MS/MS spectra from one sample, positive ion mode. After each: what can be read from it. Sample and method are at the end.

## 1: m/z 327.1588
strong (>30%): 133.065 [C9H9O+] 137.060 [C8H9O2+] 163.075 [C10H11O2+]
medium (5-30%): 103.054 [C8H7+] 121.065 [C8H9O+] 131.049 [C9H7O+] 135.081 [C9H11O+] 145.065 [C10H9O+] 149.060 [C9H9O2+] 151.075 [C9H11O2+] 164.079 175.075 [C11H11O2+] 263.107 [C18H15O2+ (C2H8O2 lost)] 295.096 295.132 [C19H19O3+ (CH4O lost)]
weak (<5%): 105.070 [C8H9+] 147.080 [C10H11O+] 157.065 [C11H9O+]
Ion formula C20H23O4+; adduct and structure open. Confidence 1.00. Retention time: 3.4 min.
Structure candidates, most likely first: Secoisolariciresinol, COc1cc(CC(CO)C(CO)Cc2ccc(O)c(OC)c2)ccc1O as [M+H-2H2O]+: 0.30 | COc1ccc2c(c1)CC(C1COc3ccc(OC)cc3C1)CO2 as [M+H]+: 0.03 | something else: 0.67

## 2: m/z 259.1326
strong (>30%): 213.127 [C15H17O+ (CH2O2 lost)] 259.133 [C16H19O3+ precursor]
medium (5-30%): 131.085 [C10H11+] 171.117 [C13H15+ (C3H4O3 lost)] 173.132 [C13H17+ (C3H2O3 lost)] 185.132 [C14H17+ (C2H2O3 lost)] 189.127 [C13H17O+ (C3H2O2 lost)] 217.122 [C14H17O2+ (C2H2O lost)] 231.137 [C15H19O2+ (CO lost)] 241.122 [C16H17O2+ (H2O lost)]
weak (<5%): 105.070 [C8H9+] 119.085 [C9H11+] 121.101 [C9H13+] 145.101 [C11H13+] 157.101 [C12H13+] 159.116 [C12H15+] 169.101 [C13H13+ (C3H6O3 lost)] 197.133 [C15H17+ (CH2O3 lost)] 213.162 214.130 215.143 [C15H19O+ (CO2 lost)] 235.091
Ion formula C16H19O3+; adduct and structure open. Confidence 0.99. Retention time: 3.5 min.

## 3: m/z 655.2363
strong (>30%): 205.047 [C9H10NaO4+]
medium (5-30%): 206.051 218.056 232.071 [C11H13NaO4+•] 415.137 [C20H24NaO8+] 429.152 [C21H26NaO8+] 655.236 [C32H40NaO13+ precursor]
weak (<5%): 245.079 [C12H14NaO4+] 249.072
C32H40NaO13+; most likely C32H40O13 as [M+Na]+. No structure assigned. Confidence 0.98. Retention time: 3.5 min.
Structure candidates for C32H40O13 [M+Na]+, most likely first: COc1cc(C(O)C(CO)Oc2c(OC)cc(C(O)C(CO)Oc3c(OC)cc(C=CCO)cc3OC)cc2OC)ccc1O (in silico): 0.08 | COc1cc(C(O)C(CO)Oc2c(OC)cc(C=CCO)cc2OC)ccc1OC(CO)C(O)c1cc(OC)c(O)c(OC)c1 (in silico): 0.03 | something else: 0.89

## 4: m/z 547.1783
strong (>30%): 353.100 [C18H18NaO6+] 385.126 [C19H22NaO7+] 547.178 [C25H32NaO12+ precursor]
medium (5-30%): 165.054 [C9H9O3+] 369.131 [C19H22NaO6+] 386.131
weak (<5%): 311.089 [C16H16NaO5+] 354.102 367.116 [C19H20NaO6+]
C25H32NaO12+; most likely C25H32O12 as [M+Na]+. No structure assigned. Class: Prenol lipids. Confidence 0.98. Retention time: 3.6 min.
Structure candidates for C25H32O12 [M+Na]+, most likely first: Ligstroside, CC=C1C(OC2OC(CO)C(O)C(O)C2O)OC=C(C(=O)OC)C1CC(=O)OCCc1ccc(O)cc1: 0.50 | CC=C1C(OC2OC(CO)C(O)C(O)C2O)OC=C(C(=O)OC)C1CC(=O)Oc1ccccc1CCO: 0.04 | something else: 0.46

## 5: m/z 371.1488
strong (>30%): 167.070 [C9H11O3+] 175.075 [C11H11O2+] 191.070 [C11H11O3+] 339.122 [C20H19O5+ (CH4O lost)]
medium (5-30%): 107.049 [C7H7O+] 137.060 [C8H9O2+] 139.136 151.039 [C8H7O3+] 189.090 [C12H13O2+] 199.075 [C13H11O2+] 208.982 240.273 261.092 278.090 293.117 [C19H17O3+ (C2H6O3 lost)] 328.107 353.139 [C21H21O5+ (H2O lost)] 371.145 [C21H23O6+ precursor]
weak (<5%): 53.977
Ion formula C21H23O6+; adduct and structure open. Confidence 0.98. Retention time: 3.6 min.
Structure candidates for C21H24O7 [M+H-H2O]+, most likely first: Simulanol, COc1cc(C2Oc3c(OC)cc(C=CCO)cc3C2CO)cc(OC)c1O: 0.14 | something else: 0.86

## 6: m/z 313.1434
strong (>30%): 137.060 [C8H9O2+] 151.075 [C9H11O2+] 189.091 [C12H13O2+]
medium (5-30%): 91.054 [C7H7+] 95.049 119.049 [C8H7O+] 129.070 [C10H9+] 152.079 157.065 [C11H9O+] 221.097 249.090 253.122 267.174 313.143 [C19H21O4+ precursor]
weak (<5%): 174.068 175.075 [C11H11O2+] 249.163
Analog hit: 1-(4-hydroxy-3-methoxyphenyl)-6-methoxy-2,3-dimethyl-3,4-dihydro-1H-naphthalene-2,7-diol | COc1cc(C2c3cc(O)c(OC)cc3CC(C)C2(C)O)ccc1O | [M+H-H2O]+ | delta -14.0157 | -CH2. That gives C19H21O4+. The scaffold is a hypothesis. Retention time: 3.6 min.

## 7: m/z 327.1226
strong (>30%): 327.122 [C19H19O5+ precursor]
medium (5-30%): 137.060 [C8H9O2+] 161.059 [C10H9O2+] 163.076 [C10H11O2+] 175.076 [C11H11O2+] 188.047 [C11H8O3+•] 203.070 [C12H11O3+] 225.091 [C15H13O2+] 249.090 [C17H13O2+ (C2H6O3 lost)] 253.087 [C16H13O3+ (C3H6O2 lost)] 267.101 [C17H15O3+ (C2H4O2 lost)] 277.086 [C18H13O3+ (CH6O2 lost)] 285.112 [C17H17O4+ (C2H2O lost)] 291.195 295.096 [C18H15O4+ (CH4O lost)] 309.111 [C19H17O4+ (H2O lost)]
weak (<5%): 81.070 [C6H9+] 95.086 [C7H11+] 99.081 [C6H11O+] 151.039 [C8H7O3+] 235.076 [C16H11O2+ (C3H8O3 lost)] 299.127
Ion formula C19H19O5+; adduct and structure open. Confidence 1.00. Retention time: 3.6 min.

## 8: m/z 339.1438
strong (>30%): 153.091 [C9H13O2+]
medium (5-30%): 107.085 [C8H11+] 125.096 [C8H13O+] 135.081 [C9H11O+] 137.060 [C8H9O2+] 145.028 [C9H5O2+] 177.055 [C10H9O3+] 293.139 [C16H21O5+ (CH2O2 lost)]
weak (<5%): 311.127
C17H23O7+; most likely C17H22O7 as [M+H]+. No structure assigned. Confidence 0.86. Retention time: 3.6 min.

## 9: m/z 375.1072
strong (>30%): 121.028 [C7H5O2+]
medium (5-30%): 181.050 [C9H9O4+] 333.063
Tentative composition C19H19O8+. Confidence 0.81. Retention time: 3.6 min.

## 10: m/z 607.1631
strong (>30%): 445.110 [C20H22NaO10+]
medium (5-30%): 151.039 [C8H7O3+] 173.021 [C8H6NaO3+] 232.071 413.084 [C19H18NaO9+] 446.113 607.163 [C26H32NaO15+ precursor]
weak (<5%): 325.103
C26H32NaO15+; most likely C26H32O15 as [M+Na]+. No structure assigned. Confidence 1.00. Retention time: 3.7 min.
Structure candidates for C26H32O15 [M+Na]+, most likely first: COC(=O)C1=COC(OC2OC(CO)C(O)C(O)C2O)C2C(CO)C(O)C(OC(=O)C=Cc3ccc(O)c(O)c3)C12: 0.06 | COC(=O)C1=COC(OC2OC(OC)C(O)C(O)C2O)C2C(CO)C(O)C(OC(=O)C=Cc3ccc(O)c(O)c3)C12: 0.05 | something else: 0.89

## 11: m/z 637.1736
strong (>30%): 475.121 [C21H24NaO11+]
medium (5-30%): 181.049 [C9H9O4+] 203.031 [C9H8NaO4+] 443.094 [C20H20NaO10+] 476.124 637.175 [C27H34NaO16+ precursor]
C27H34NaO16+; most likely C27H34O16 as [M+Na]+. No structure assigned. Confidence 0.97. Retention time: 3.7 min.

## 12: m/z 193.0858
strong (>30%): 81.034 [C5H5O+] 105.070 [C8H9+ (C3H4O3 lost)] 133.065 [C9H9O+ (C2H4O2 lost)] 133.101 135.044 [C8H7O2+ (C3H6O lost)] 147.117 161.060 [C10H9O2+ (CH4O lost)] 193.086 [C11H13O3+ precursor]
medium (5-30%): 58.066 67.055 [C5H7+] 81.070 [C6H9+] 91.054 [C7H7+] 93.070 [C7H9+] 95.049 [C6H7O+ (C5H6O2 lost)] 107.086 [C8H11+ (C3H2O3 lost)] 115.055 [C9H7+ (C2H6O3 lost)] 119.085 [C9H11+ (C2H2O3 lost)] 131.086 [C10H11+ (CH2O3 lost)] 137.060 [C8H9O2+ (C3H4O lost)] 149.097 [C10H13O+ (CO2 lost)] 157.102 175.112
Ion formula C11H13O3+; adduct and structure open. Confidence 1.00. Retention time: 3.7 min.

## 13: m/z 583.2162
strong (>30%): 137.060 [C8H9O2+]
medium (5-30%): 119.096 151.039 [C8H7O3+] 161.059 [C10H9O2+] 167.070 [C9H11O3+] 179.070 [C10H11O3+] 181.050 [C9H9O4+] 205.086 [C12H13O3+] 316.072 357.132 387.144 [C21H23O7+]
weak (<5%): 109.952 171.204
Ion formula C31H35O11+; adduct and structure open. Class: Furanoid lignans. Confidence 0.97. Retention time: 3.7 min.

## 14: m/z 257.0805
strong (>30%): 131.049 [C9H7O+] 153.018 [C7H5O4+] 257.081 [C15H13O4+ precursor]
medium (5-30%): 171.029
weak (<5%): 91.054 [C7H7+] 103.054 [C8H7+] 131.085 140.069 145.101 169.101 [C13H13+ (C2O4 lost)] 211.148 215.071 [C13H11O3+ (C2H2O lost)] 239.178
C15H13O4+; most likely C15H12O4 as [M+H]+. No structure assigned. Confidence 0.98. Retention time: 3.7 min.
Structure candidates for C15H12O4 [M+H]+, most likely first: Pinocembrin, O=C1CC(c2ccccc2)Oc2cc(O)cc(O)c21: 0.24 | Pinocembrin chalcone, O=C(C=Cc1ccccc1)c1c(O)cc(O)cc1O: 0.08 | something else: 0.68

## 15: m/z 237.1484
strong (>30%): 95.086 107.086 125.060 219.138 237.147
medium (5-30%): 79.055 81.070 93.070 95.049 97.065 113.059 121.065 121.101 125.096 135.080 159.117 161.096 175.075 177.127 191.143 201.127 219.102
Not annotated. Retention time: 3.7 min.

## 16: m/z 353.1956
strong (>30%): 107.085 [C8H11+] 167.107 [C10H15O2+] 353.193 [C19H29O6+ precursor]
medium (5-30%): 93.070 [C7H9+] 121.101 [C9H13+] 149.096 [C10H13O+] 167.070 [C9H11O3+] 191.070 [C11H11O3+] 261.184 289.180 [C18H25O3+ (CH2O2 + H2O lost)] 291.195 [C18H27O3+ (CH2O3 lost)] 307.190 [C18H27O4+ (CH2O2 lost)] 321.113 335.184
weak (<5%): 87.045 [C4H7O2+] 123.080 [C8H11O+]
C19H29O6+; most likely C19H28O6 as [M+H]+. No structure assigned. Confidence 0.85. Retention time: 3.8 min.

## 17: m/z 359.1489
strong (>30%): 253.087 [C16H13O3+] 313.106 [C18H17O5+ (C2H6O lost)] 313.143 [C19H21O4+ (CH2O2 lost)] 327.122 [C19H19O5+ (CH4O lost)] 359.148 [C20H23O6+ precursor]
medium (5-30%): 121.028 [C7H5O2+] 153.055 [C8H9O3+] 181.050 [C9H9O4+] 225.091 [C15H13O2+] 240.078 [C15H12O3+•] 253.123 [C17H17O2+] 254.092 269.081 [C16H13O4+ (C4H10O2 lost)] 281.117 [C18H17O3+ (C2H6O3 lost)] 283.096 [C17H15O4+ (C3H8O2 lost)] 284.104 [C17H16O4+•] 299.127 [C18H19O4+ (C2H4O2 lost)] 300.099 309.111 328.127 331.153 [C19H23O5+ (CO lost)] 341.138 [C20H21O5+ (H2O lost)]
C20H23O6+; most likely C20H22O6 as [M+H]+. No structure assigned. Class: 2-arylbenzofuran flavonoids. Confidence 0.99. Retention time: 3.8 min.
Structure candidates for C20H22O6 [M+H]+, most likely first: COc1cc(-c2cc3cc(CCCO)cc(OC)c3o2)cc(OC)c1O: 0.49 | something else: 0.51

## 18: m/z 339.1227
strong (>30%): 229.086 [C14H13O3+] 251.106 [C17H15O2+ (C3H4O3 lost)] 264.078 [C17H12O3+•] 279.101 [C18H15O3+ (C2H4O2 lost)] 307.096 [C19H15O4+ (CH4O lost)] 311.127 [C19H19O4+ (CO lost)] 339.123 [C20H19O5+ precursor]
medium (5-30%): 153.054 [C8H9O3+] 159.080 [C11H11O+] 186.067 [C12H10O2+•] 214.062 [C13H10O3+•] 219.081 [C16H11O+] 220.088 [C16H12O+•] 236.083 [C16H12O2+•] 247.075 [C17H11O2+ (C3H8O3 lost)] 265.083 275.070 [C18H11O3+ (C2H8O2 lost)] 278.093 [C18H14O3+•] 292.072 293.081 [C18H13O4+ (C2H6O lost)] 308.102 324.099
Ion formula C20H19O5+; adduct and structure open. Confidence 1.00. Retention time: 3.8 min.

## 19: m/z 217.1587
strong (>30%): 173.132 [C13H17+ (C2H4O lost)] 199.148 [C15H19+ (H2O lost)] 217.159 [C15H21O+ precursor]
medium (5-30%): 95.085 [C7H11+] 105.070 [C8H9+] 107.085 [C8H11+] 119.085 [C9H11+ (C6H10O lost)] 129.070 [C10H9+ (C5H12O lost)] 131.086 [C10H11+ (C5H10O lost)] 133.101 [C10H13+ (C5H8O lost)] 143.085 [C11H11+ (C4H10O lost)] 157.101 [C12H13+ (C3H8O lost)] 159.117 [C12H15+ (C3H6O lost)] 161.096 [C11H13O+ (C4H8 lost)] 171.117 [C13H15+ (C2H6O lost)] 185.060 186.063 187.075 189.091 189.163 [C14H21+ (CO lost)] 198.067 199.074
Ion formula C15H21O+; adduct and structure open. Confidence 1.00. Retention time: 3.8 min.

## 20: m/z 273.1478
strong (>30%): 227.143 [C16H19O+ (CH2O2 lost)] 273.148 [C17H21O3+ precursor]
medium (5-30%): 95.085 [C7H11+] 97.065 [C6H9O+] 105.070 [C8H9+] 107.049 [C7H7O+] 121.029 [C7H5O2+] 131.085 [C10H11+] 133.065 [C9H9O+] 143.085 [C11H11+] 145.101 [C11H13+] 147.080 [C10H11O+] 151.075 [C9H11O2+] 171.081 [C12H11O+] 171.117 [C13H15+] 185.132 [C14H17+ (C3H4O3 lost)] 199.112 [C14H15O+ (C3H6O2 lost)] 209.133 [C16H17+ (CH2O2 + H2O lost)] 228.147
weak (<5%): 169.102 [C13H13+] 199.148 [C15H19+ (C2H2O3 lost)] 255.173
C17H21O3+; most likely C17H20O3 as [M+H]+. No structure assigned. Confidence 0.81. Retention time: 3.8 min.
Structure candidates for C17H20O3 [M+H]+, most likely first: CC1(C(=O)O)CCCC2(C)c3ccccc3C(=O)CC12: 0.12 | CC12CCC3c4ccc(O)cc4CCC3C1COC2=O: 0.11 | something else: 0.77

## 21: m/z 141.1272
strong (>30%): 71.049 [C4H7O+ (C5H10 lost)] 71.086 [C5H11+ (C4H6O lost)] 99.080 [C6H11O+ (C3H6 lost)] 141.127 [C9H17O+ precursor]
medium (5-30%): 67.055 [C5H7+ (C4H10O lost)] 81.070 [C6H9+ (C3H8O lost)]
weak (<5%): 74.097 95.086 [C7H11+ (C2H6O lost)]
C9H17O+; most likely C9H16O as [M+H]+. No structure assigned. Confidence 0.75. Retention time: 3.8 min.
Structure candidates for C9H16O [M+H]+, most likely first: 1-Nonen-4-one, C=CCC(=O)CCCCC: 0.12 | something else: 0.88

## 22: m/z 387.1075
strong (>30%): 131.049 [C9H7O+] 207.029 [C10H7O5+] 263.055 [C13H11O6+] 387.106 [C20H19O8+ precursor]
medium (5-30%): 119.049 [C8H7O+] 133.028 [C8H5O2+] 137.060 [C8H9O2+] 147.044 [C9H7O2+] 149.060 [C9H9O2+] 150.068 [C9H10O2+•] 161.023 [C9H5O3+] 161.060 [C10H9O2+] 162.068 [C10H10O2+•] 163.039 [C9H7O3+] 163.076 [C10H11O2+] 167.070 179.034 [C9H7O4+] 209.045 [C10H9O5+] 221.044 233.044 245.045 337.071 [C19H13O6+ (CH6O2 lost)]
Level 3: C20H18O8 | [M+H]+ | Cleomiscosin A or isomer | COc1cc(C2Oc3c(OC)cc4ccc(=O)oc4c3OC2CO)ccc1O. Compound class: Lignans, neolignans and related compounds / Coumarinolignans. Retention time: 3.8 min.

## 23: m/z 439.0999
strong (>30%): 229.011 [C10H6NaO5+] 233.079 [C11H14NaO4+] 439.100 [C21H20NaO9+ precursor]
Ion formula C21H20NaO9+; adduct and structure open. Confidence 0.96. Retention time: 3.9 min.
Structure candidates for C21H20O9 [M+Na]+, most likely first: Cleomiscosin C, COc1cc(C2Oc3c(OC)cc4ccc(=O)oc4c3OC2CO)cc(OC)c1O: 0.17 | COc1cc2ccc(=O)oc2c2c1OC(CO)C(c1ccc(O)c(OC)c1OC)O2: 0.14 | Aleuritin, COc1cc(C2Oc3c(OC)cc4oc(=O)ccc4c3OC2CO)cc(OC)c1O: 0.10 | COc1cc(C2Oc3c(CO)cc4ccc(=O)oc4c3OC2CO)cc(CO)c1O: 0.08 | COc1cc(C2Oc3c(c(CO)cc4ccc(=O)oc34)OC2CO)cc(CO)c1O: 0.07 | something else: 0.44

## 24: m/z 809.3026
strong (>30%): 167.070 [C9H11O3+] 181.049 [C9H9O4+]
medium (5-30%): 132.020 137.060 [C8H9O2+] 173.060 [C11H9O2+] 233.079 338.139 343.706 385.129 [C21H21O7+] 387.145 [C21H23O7+]
weak (<5%): 67.934
Ion formula C42H49O16+; adduct and structure open. Confidence 0.97. Retention time: 3.9 min.

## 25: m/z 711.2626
strong (>30%): 175.037 [C8H8NaO3+] 711.268 [C35H44NaO14+ precursor]
medium (5-30%): 513.170 514.181 [C25H31NaO10+•]
weak (<5%): 205.048 [C9H10NaO4+] 245.975 361.124 483.161 566.955
C35H44NaO14+; most likely C35H44O14 as [M+Na]+. No structure assigned. Confidence 0.92. Retention time: 3.9 min.

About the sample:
Source given for the study: C57BL/6N
Acquired on: Q Exactive
Time: surgery
Material: rodent bedding
Extract: methanol-water (1:1)
Latitude and longitude as deposited: 42.06 N, 87.67 W
Method: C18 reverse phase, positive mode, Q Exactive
Dataset: ONR Primary - Stool
MassIVE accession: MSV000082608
